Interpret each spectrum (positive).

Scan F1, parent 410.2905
79.0544,13 C6H7+
81.0701,18 C6H9+
85.0649,100 C5H9O+
91.0542,21 C7H7+
93.0699,22 C7H9+
95.0856,17 C7H11+
105.0700,20 C8H9+
107.0856,17 C8H11+
117.0699,18 C9H9+
119.0856,22 C9H11+
121.1012,12 C9H13+
129.0699,17 C10H9+
131.0856,22 C10H11+
133.1012,17 C10H13+
135.0804,12 C9H11O+
143.0856,18 C11H11+
145.1013,21 C11H13+
147.0805,11 C10H11O+
149.0963,11 C10H13O+
155.0857,11 C12H11+
157.1012,20 C12H13+
159.1169,15 C12H15+
161.0961,12 C11H13O+
169.1012,15 C13H13+
171.1169,16 C13H15+
181.1016,11 C14H13+
183.1167,13 C14H15+
185.1325,12 C14H17+
255.1387,14
283.1336,13
301.1440,12
343.1544,26
343.1918,11
361.1648,21
361.2029,12
375.1800,12
Result: Ion C23H40NO5+, likely [M+NH4]+ of C23H36O5; structure open. (p = 0.99). Eluted at 9.6 min.

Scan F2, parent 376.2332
79.0544,5 C6H7+
81.0700,6 C6H9+
83.0493,4 C5H7O+
91.0543,8 C7H7+
97.0649,12 C6H9O+
107.0856,5 C8H11+
111.0441,11 C6H7O2+
115.0754,25 C6H11O2+
121.1012,2
125.0598,18 C7H9O2+
129.0546,3
139.1118,3
143.0704,6 C7H11O3+
149.0962,5 C10H13O+
157.0861,100 C8H13O3+
161.0810,3
167.0704,3
167.1067,6 C10H15O2+
185.1174,2
199.1327,4 C11H19O3+ loss of C7H15NO4
277.1477,3
284.2628,3
295.1542,6 C16H23O5+ loss of C2H11NO2
313.1644,4
327.1823,3
Result: Ion C18H34NO7+, likely [M+NH4]+ of C18H30O7; structure open. (p = 0.97). Eluted at 9.6 min.

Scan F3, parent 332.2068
81.0701,18 C6H9+
93.0699,12 C7H9+
95.0856,22 C7H11+
107.0855,15 C8H11+
109.1012,19 C8H13+
119.0856,12 C9H11+
121.0648,14 C8H9O+
121.1012,21 C9H13+
133.1012,12 C10H13+ loss of C6H17NO6
135.1168,17 C10H15+ loss of C6H15NO6
145.1013,22 C11H13+ loss of C5H17NO6
149.0962,18 C10H13O+ loss of C6H17NO5
157.1224,57 C9H17O2+ loss of C7H13NO4
163.1119,32 C11H15O+ loss of C5H15NO5
173.0960,29 C12H13O+ loss of C4H17NO5
177.0911,15 C11H13O2+ loss of C5H17NO4
191.1067,93
195.1381,12 C12H19O2+ loss of C4H11NO4
201.0910,14 C13H13O2+ loss of C3H17NO4
201.1639,21 C15H21+ loss of CH9NO6
205.1225,28 C13H17O2+ loss of C3H13NO4
219.1019,50 C13H15O3+ loss of C3H15NO3
219.1744,26 C15H23O+ loss of CH7NO5
223.1329,51 C13H19O3+ loss of C3H11NO3
233.1174,16 C14H17O3+ loss of C2H13NO3
237.1852,20 C15H25O2+ loss of CH5NO4
247.1696,23
251.1279,100 C14H19O4+ loss of C2H11NO2
251.2002,19
255.1594,17 C14H23O4+ loss of C2H7NO2
265.1438,13 C15H21O4+ loss of CH9NO2
265.1797,30
283.1541,34 C15H23O5+ loss of CH7NO
283.1900,21
297.2079,12
301.1653,17 C15H25O6+ loss of CH5N
Result: Ion C16H30NO6+, likely [M+NH4]+ of C16H26O6; structure open. (p = 0.98). Eluted at 9.5 min.

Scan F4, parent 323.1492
81.0701,14 C6H9+
93.0700,12 C7H9+
95.0856,96 C7H11+
107.0856,14 C8H11+
109.0648,12 C7H9O+
109.1013,10 C8H13+
113.0961,100 C7H13O+
119.0856,15 C9H11+
121.1012,16 C9H13+
123.0805,11 C8H11O+
133.1012,14 C10H13+ loss of C7H10O6
141.0910,18 C8H13O2+ loss of C9H10O4
145.1013,10 C11H13+ loss of C6H10O6
147.1171,11 C11H15+ loss of C6H8O6
157.1013,13 C12H13+ loss of C5H10O6
159.1018,16 C8H15O3+ loss of C9H8O3
159.1169,10 C12H15+ loss of C5H8O6
161.0961,11 C11H13O+ loss of C6H10O5
165.1276,10 C11H17O+ loss of C6H6O5
171.1169,13 C13H15+ loss of C4H8O6
175.1119,11 C12H15O+ loss of C5H8O5
185.1326,12 C14H17+ loss of C3H6O6
189.0912,10 C12H13O2+ loss of C5H10O4
203.1069,11 C13H15O2+ loss of C4H8O4
213.1275,13 C15H17O+ loss of C2H6O5
217.0863,13 C13H13O3+ loss of C4H10O3
217.1222,10 C14H17O2+ loss of C3H6O4
231.1019,19 C14H15O3+ loss of C3H8O3
231.1379,17 C15H19O2+ loss of C2H4O4
245.1538,13 C16H21O2+ loss of CH2O4
259.0970,10 C15H15O4+ loss of C2H8O2
273.1488,10
287.2010,14
291.1231,22 C16H19O5+ loss of CH4O
291.1593,14
305.2118,10
Result: Composition C17H23O6+; not identified further. (p = 1.00). Eluted at 9.6 min.

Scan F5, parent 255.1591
79.0544,7 C6H7+ loss of C8H16O4
81.0700,9 C6H9+ loss of C8H14O4
83.0856,5 C6H11+ loss of C8H12O4
85.0649,3
93.0699,13 C7H9+ loss of C7H14O4
95.0491,3
95.0855,20 C7H11+ loss of C7H12O4
97.0648,3
99.0440,3
105.0699,3
107.0491,5 C7H7O+ loss of C7H16O3
107.0855,16 C8H11+ loss of C6H12O4
109.1012,6 C8H13+ loss of C6H10O4
117.0698,3
119.0855,8 C9H11+ loss of C5H12O4
121.0648,3
121.1012,15 C9H13+ loss of C5H10O4
123.0804,3
125.0598,3
133.1012,3
135.1168,42 C10H15+ loss of C4H8O4
139.0754,3
145.1012,23 C11H13+ loss of C3H10O4
159.1169,3
161.1326,5 C12H17+ loss of C2H6O4
163.1117,67 C11H15O+ loss of C3H8O3
177.1275,3
181.1222,14 C11H17O2+ loss of C3H6O2
191.1794,5
195.1377,3
201.1637,3
209.1170,11 C12H17O3+ loss of C2H6O
219.1743,5
223.1329,4
227.1278,100 C12H19O4+ loss of C2H4
237.1849,14
Result: Ion C14H23O4+, likely [M+H]+ of C14H22O4; structure open. (p = 0.98). Eluted at 9.5 min.

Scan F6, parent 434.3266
93.0700,4
112.1122,100 C7H14N+
177.1275,3
398.3059,3
416.3164,23 C26H42NO3+ loss of H2O
434.3270,60 C26H44NO4+ (precursor)
Result: Composition C26H44NO4+; not identified further. Likely class: Steroids and steroid derivatives. (p = 1.00). Eluted at 9.7 min.

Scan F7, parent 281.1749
81.0701,3
89.0598,15
90.0631,6
93.0700,3
95.0856,3
105.0699,3
107.0856,4
109.1013,3
119.0856,4 C9H11+ loss of C7H14O4
121.0649,3
121.1012,3
123.0805,3
133.0857,4
133.1010,4
134.0894,3
147.0805,3
147.1170,4
151.0963,7 C6H15O4+ loss of C10H10
151.1115,2
152.0999,5
161.0963,3
161.1327,3
165.0912,13 C10H13O2+ loss of C6H12O2
165.1275,6 C11H17O+ loss of C5H8O3
189.0912,4
189.1275,6 C13H17O+ loss of C3H8O3
193.0860,4
203.1432,4 C14H19O+ loss of C2H6O3
207.1381,38 C13H19O2+ loss of C3H6O2
221.1173,4 C13H17O3+ loss of C3H8O
221.1532,6 C14H21O2+ loss of C2H4O2
231.1382,4 C15H19O2+ loss of CH6O2
249.1487,100 C15H21O3+ loss of CH4O
263.1646,3
264.2253,6
281.1756,15 C16H25O4+ (precursor)
Result: Composition C16H25O4+; not identified further. (p = 1.00). Eluted at 9.6 min.

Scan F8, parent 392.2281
83.0493,3
97.0649,2
111.0441,17 C6H7O2+
115.0754,5 C6H11O2+
129.0547,6 C6H9O3+
143.0704,11 C7H11O3+
161.0810,6 C7H13O4+
215.1280,100 C11H19O4+ loss of C7H15NO4
Result: Ion C18H34NO8+, likely [M+NH4]+ of C18H30O8; structure open. (p = 0.98). Eluted at 9.6 min.
Chance of each structure for C18H30O8 [M+NH4]+: COC(=O)CCCCC(=O)OCCCCOC(=O)CCCCC(=O)OC: 0.27; not listed: 0.73

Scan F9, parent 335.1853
81.0701,46 C6H9+
93.0699,49 C7H9+
95.0491,38 C6H7O+
95.0855,50 C7H11+
105.0698,48 C8H9+
107.0855,63 C8H11+
109.0649,51 C7H9O+
109.1012,39 C8H13+
119.0857,55 C9H11+
121.1012,45 C9H13+
123.0805,45 C8H11O+
133.1012,49 C10H13+
135.0806,37 C9H11O+
145.1012,57 C11H13+ loss of C8H14O5
149.0963,36 C10H13O+ loss of C9H14O4
157.1012,39 C12H13+ loss of C7H14O5
159.0805,37 C11H11O+ loss of C8H16O4
159.1168,50 C12H15+ loss of C7H12O5
173.0961,47 C12H13O+ loss of C7H14O4
183.1169,39 C14H15+ loss of C5H12O5
197.1327,44 C15H17+ loss of C4H10O5
201.1276,39 C14H17O+ loss of C5H10O4
215.1070,45 C14H15O2+ loss of C5H12O3
215.1429,42 C15H19O+ loss of C4H8O4
225.1279,43 C16H17O+ loss of C3H10O4
229.1227,38 C15H17O2+ loss of C4H10O3
243.1012,43
243.1381,63 C16H19O2+ loss of C3H8O3
257.1538,65 C17H21O2+ loss of C2H6O3
275.1642,62 C17H23O3+ loss of C2H4O2
285.1487,41 C18H21O3+ loss of CH6O2
303.1593,83 C18H23O4+ loss of CH4O
317.1749,49 C19H25O4+ loss of H2O
317.2115,41
318.1779,41
335.1846,100 C19H27O5+ (precursor)
Result: Composition C19H27O5+; not identified further. (p = 1.00). Eluted at 9.5 min.

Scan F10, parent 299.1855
165.0911,10 C10H13O2+ loss of C6H14O3
165.1274,3
189.1275,3
193.0860,2
207.1380,28 C13H19O2+ loss of C3H8O3
249.1486,100 C15H21O3+ loss of CH6O2
281.1749,31 C16H25O4+ loss of H2O
Result: Composition C16H27O5+; not identified further. (p = 1.00). Eluted at 9.6 min.

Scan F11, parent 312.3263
81.0701,3
85.0649,8 C5H9O+
85.1013,2
95.0855,3
109.1012,3
113.0962,2
127.1118,100 C8H15O+ loss of C12H27N
155.1074,3
155.1431,40 C10H19O+ loss of C10H23N
158.1905,5 C10H24N+ loss of C10H18O
186.2217,15 C12H28N+ loss of C8H14O
277.1799,3
312.3262,52 C20H42NO+ (precursor)
Result: Composition C20H42NO+; not identified further. (p = 1.00). Eluted at 9.5 min.

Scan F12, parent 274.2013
81.0700,3
95.0855,5 C7H11+ loss of C7H17NO4
105.0699,4 C8H9+ loss of C6H19NO4
107.0855,2
119.0855,7 C9H11+ loss of C5H17NO4
121.1012,3
123.0804,3
133.1012,4
137.1325,3
145.1012,2
147.1168,7 C11H15+ loss of C3H13NO4
151.0754,3
161.1325,27 C12H17+ loss of C2H11NO4
171.1169,3
179.1431,39 C12H19O+ loss of C2H9NO3
189.1274,18 C13H17O+ loss of CH11NO3
197.1537,4
207.1380,100 C13H19O2+ loss of CH9NO2
211.1692,6 C13H23O2+ loss of CH5NO2
221.1535,3
225.1486,11 C13H21O3+ loss of CH7NO
239.1642,53 C14H23O3+ loss of H2O + NH3
243.1591,6 C13H23O4+ loss of CH5N
257.1748,13 C14H25O4+ loss of NH3
Result: Composition C14H28NO4+; not identified further. (p = 1.00). Eluted at 9.5 min.

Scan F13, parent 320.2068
81.0701,8 C6H9+
83.0493,13 C5H7O+
83.0857,32 C6H11+
93.0700,7 C7H9+
95.0855,11 C7H11+
97.0649,11 C6H9O+
101.0597,9 C5H9O2+
105.0700,7 C8H9+
107.0855,10 C8H11+
109.1012,18 C8H13+
111.0441,65 C6H7O2+
111.0805,36 C7H11O+
115.0754,100 C6H11O2+
119.0855,11 C9H11+
123.1169,8 C9H15+ loss of C6H15NO6
129.0546,33 C6H9O3+ loss of C9H21NO3
129.0910,31 C7H13O2+ loss of C8H17NO4
133.1013,28 C10H13+ loss of C5H17NO6
137.0962,13 C9H13O+ loss of C6H17NO5
143.0704,64 C7H11O3+ loss of C8H19NO3
143.1068,66 C8H15O2+ loss of C7H15NO4
151.1119,20 C10H15O+ loss of C5H15NO5
161.0812,79 C7H13O4+ loss of C8H17NO2
161.0959,14 C11H13O+ loss of C4H17NO5
165.0909,10 C10H13O2+ loss of C5H17NO4
179.1068,50
197.1173,10
207.1015,13 C12H15O3+ loss of C3H15NO3
211.1325,20 C12H19O3+ loss of C3H11NO3
221.1179,8 C13H17O3+ loss of C2H13NO3
221.1534,11 C14H21O2+ loss of CH9NO4
239.1276,15 C13H19O4+ loss of C2H11NO2
239.1635,8 C14H23O3+ loss of CH7NO3
243.1598,10 C13H23O4+ loss of C2H7NO2
271.1562,13
289.1651,39 C14H25O6+ loss of CH5N
Result: Ion C15H30NO6+, likely [M+NH4]+ of C15H26O6; structure open. (p = 0.97). Eluted at 9.7 min.

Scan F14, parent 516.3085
79.0546,2
81.0701,2
83.0492,2
86.0965,20 C5H12N+
93.0700,2
95.0491,2
95.0856,3
99.0441,2
104.1070,88 C5H14NO+
105.0700,2
107.0855,3
109.0648,2
119.0858,2
121.1013,2
124.9999,9 C2H6O4P+
184.0734,100 C5H15NO4P+
498.2990,7 C26H45NO6P+ loss of H2O
516.3088,14 C26H47NO7P+ (precursor)
Result: Level 3: LPC 18:4 | C26H46NO7P | [M+H]+. Eluted at 9.6 min.

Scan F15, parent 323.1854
81.0700,65 C6H9+
93.0700,65 C7H9+
95.0855,77 C7H11+
97.0649,62 C6H9O+
105.0699,61 C8H9+
107.0855,65 C8H11+
109.0648,95 C7H9O+
109.1013,58 C8H13+
115.0391,51 C5H7O3+
119.0856,75 C9H11+
121.1012,63 C9H13+
123.0805,54 C8H11O+
133.1012,90 C10H13+ loss of C8H14O5
135.0804,52 C9H11O+ loss of C9H16O4
143.0856,47 C11H11+ loss of C7H16O5
145.1012,59 C11H13+ loss of C7H14O5
147.1168,75 C11H15+ loss of C7H12O5
155.1068,83 C9H15O2+ loss of C9H12O3
157.1013,68 C12H13+ loss of C6H14O5
159.1170,50 C12H15+ loss of C6H12O5
161.0963,60 C11H13O+ loss of C7H14O4
171.1168,89 C13H15+ loss of C5H12O5
185.1325,59 C14H17+ loss of C4H10O5
189.0912,47 C12H13O2+ loss of C6H14O3
189.1275,46 C13H17O+ loss of C5H10O4
189.1638,66 C14H21+ loss of C4H6O5
213.1279,59 C15H17O+ loss of C3H10O4
213.1636,87 C16H21+ loss of C2H6O5
231.1384,77 C15H19O2+ loss of C3H8O3
231.1743,100 C16H23O+ loss of C2H4O4
245.1538,72 C16H21O2+ loss of C2H6O3
263.1645,56 C16H23O3+ loss of C2H4O2
273.1489,53 C17H21O3+ loss of CH6O2
291.1592,95 C17H23O4+ loss of CH4O
306.2432,53
323.1853,51 C18H27O5+ (precursor)
Result: Composition C18H27O5+; not identified further. (p = 0.98). Eluted at 9.5 min.

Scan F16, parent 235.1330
81.0700,7 C6H9+ loss of C8H10O3
91.0542,7 C7H7+ loss of C7H12O3
93.0700,9 C7H9+ loss of C7H10O3
95.0856,10 C7H11+ loss of C7H8O3
105.0699,11 C8H9+ loss of C6H10O3
107.0856,12 C8H11+ loss of C6H8O3
109.0649,7 C7H9O+ loss of C7H10O2
119.0856,20 C9H11+ loss of C5H8O3
121.1012,9 C9H13+ loss of C5H6O3
123.0805,9 C8H11O+ loss of C6H8O2
131.0856,11 C10H11+ loss of C4H8O3
133.1012,22 C10H13+ loss of C4H6O3
135.0805,11 C9H11O+ loss of C5H8O2
143.0856,12 C11H11+ loss of C3H8O3
145.1012,14 C11H13+ loss of C3H6O3
147.0806,11 C10H11O+ loss of C4H8O2
147.1168,14 C11H15+ loss of C3H4O3
151.1116,8 C10H15O+ loss of C4H4O2
157.1014,11 C12H13+ loss of C2H6O3
159.1170,8 C12H15+ loss of C2H4O3
161.0962,19 C11H13O+ loss of C3H6O2
161.1326,18 C12H17+ loss of C2H2O3
163.0754,85 C10H11O2+ loss of C4H8O
165.0912,7 C10H13O2+ loss of C4H6O
165.1275,20 C11H17O+ loss of C3H2O2
171.1169,27 C13H15+ loss of CH2O2 + H2O
173.1326,11 C13H17+ loss of CH2O3
175.1118,32 C12H15O+ loss of C2H4O2
175.1479,9
189.1274,32 C13H17O+ loss of CH2O2
199.1117,13 C14H15O+ loss of 2 H2O
203.1066,14 C13H15O2+ loss of CH4O
207.1378,14 C13H19O2+ loss of CO
217.1225,58 C14H17O2+ loss of H2O
217.1554,8
235.1328,100 C14H19O3+ (precursor)
Result: Composition C14H19O3+; not identified further. (p = 1.00). Eluted at 9.7 min.

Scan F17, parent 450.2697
79.0545,12 C6H7+
81.0700,9 C6H9+
83.0857,14 C6H11+
93.0700,11 C7H9+
95.0855,8 C7H11+
97.0649,14 C6H9O+
97.1013,29 C7H13+
107.0856,20 C8H11+
109.1012,7 C8H13+
111.0805,53 C7H11O+
119.0857,7 C9H11+
121.0649,11 C8H9O+
125.0599,16 C7H9O2+
125.0962,53 C8H13O+
129.0911,8 C7H13O2+
133.1013,7 C10H13+
135.0805,17 C9H11O+
139.0754,7 C8H11O2+
143.0704,73 C7H11O3+
145.0650,8 C10H9O+
153.0911,15 C9H13O2+
157.0861,18 C8H13O3+
157.1223,7 C9H17O2+
161.0810,9 C7H13O4+
171.1016,13 C9H15O3+
173.0598,6 C11H9O2+
175.0966,20 C8H15O4+
181.0859,8 C10H13O3+
189.1123,32 C9H17O4+
199.0964,17 C10H15O4+
203.1277,38 C10H19O4+
227.1272,24 C12H19O4+
231.1228,100 C11H19O5+
245.1382,20 C12H21O5+
259.1542,100 C13H23O5+ loss of C8H17NO4
415.2341,58 C21H35O8+ loss of H2O + NH3
Result: Ion C21H40NO9+, likely [M+NH4]+ of C21H36O9; structure open. (p = 0.96). Eluted at 9.6 min.

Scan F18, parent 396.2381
81.0701,36 C6H9+
93.0699,33 C7H9+
95.0492,28 C6H7O+
95.0856,30 C7H11+
99.0804,43 C6H11O+
107.0856,33 C8H11+
109.0649,34 C7H9O+
115.0755,34 C6H11O2+
119.0855,36 C9H11+
121.0648,28 C8H9O+
121.1011,28 C9H13+
133.1011,33 C10H13+
145.1014,32 C11H13+
157.1012,33 C12H13+
159.1169,33 C12H15+
161.0961,28 C11H13O+
199.1119,31 C14H15O+ loss of C7H19NO5
227.1071,31
241.1227,32
269.1176,56
269.1536,32 C18H21O2+ loss of C3H13NO4
283.1694,33 C19H23O2+ loss of C2H11NO4
287.1278,35
287.1640,32 C18H23O3+ loss of C3H11NO3
301.1436,72 C18H21O4+ loss of C3H13NO2
301.1800,66 C19H25O3+ loss of C2H9NO3
311.1643,30 C20H23O3+ loss of CH11NO3
319.1540,64 C18H23O5+ loss of C3H11NO
319.1909,43 C19H27O4+ loss of C2H7NO2
329.1749,67 C20H25O4+ loss of CH9NO2
333.1695,33 C19H25O5+ loss of C2H9NO
347.1483,51
347.1858,100 C20H27O5+ loss of CH7NO
361.2015,75 C21H29O5+ loss of H2O + NH3
379.1736,34
379.2121,56 C21H31O6+ loss of NH3
Result: Ion C21H34NO6+, likely [M+NH4]+ of C21H30O6; structure open. (p = 0.95). Eluted at 9.5 min.

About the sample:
MS platform: Q Exactive
Study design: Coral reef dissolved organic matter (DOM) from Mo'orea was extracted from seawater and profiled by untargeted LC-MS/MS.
Method: Q Exactive LC-MS/MS, PPL extract
Run type: standard
Title: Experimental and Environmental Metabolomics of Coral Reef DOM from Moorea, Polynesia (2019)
